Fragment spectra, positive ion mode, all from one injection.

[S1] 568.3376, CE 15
184.073	100	C5H15NO4P+
568.337	27	C30H51NO7P+ precursor
104.108	20	C5H14NO+
125.000	16	C2H6O4P+
185.077	5
550.331	5	C30H49NO6P+
166.064	5
509.265	5
509.253	4
550.321	3
508.246	3
150.982	2
105.109	2
551.333	2
Call: [M+H]+ of LPC 22:6, C30H50NO7P; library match, given at the level the spectrum supports. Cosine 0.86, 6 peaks. tR 4.3 min.

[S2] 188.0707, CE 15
143.074	100	C10H9N+•
118.066	59	C8H8N+
115.054	58	C9H7+
116.059	30
146.060	18	C9H8NO+
118.063	14
170.059	12
144.083	10
119.067	10
117.060	8
142.064	8
119.071	7
117.066	7
141.043	7
176.106	6
149.095	5
144.078	5
127.054	5	C10H7+
114.117	4
132.064	4
148.040	4
144.109	4
150.048	4
129.058	4
145.047	3
137.161	3
124.114	2
102.034	2
Call: Composition C11H10NO2+; not identified further. tR 7.3 min.

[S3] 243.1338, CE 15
165.102	100	C9H13N2O+
136.100	98	C8H12N2+•
195.113	56	C10H15N2O2+
117.103	46	C5H13N2O+
149.108	29	C9H13N2+
137.107	26	C8H13N2+
135.091	25	C8H11N2+
107.061	24	C6H7N2+
207.112	21
100.076	17	C5H10NO+
177.104	11
163.087	9	C9H11N2O+
166.104	8
225.124	8	C11H17N2O3+
179.117	7
198.065	5
123.091	5	C7H11N2+
147.091	4
161.107	3
150.113	3
127.088	3
163.083	3
225.118	3
109.076	3
177.098	3
170.071	3
228.087	3
155.066	2
Call: Ion formula probably C11H19N2O4+. Another ion of the same compound would help confirm this. tR 5.3 min.

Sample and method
Acquired on: Waters SYNAPT G2-S
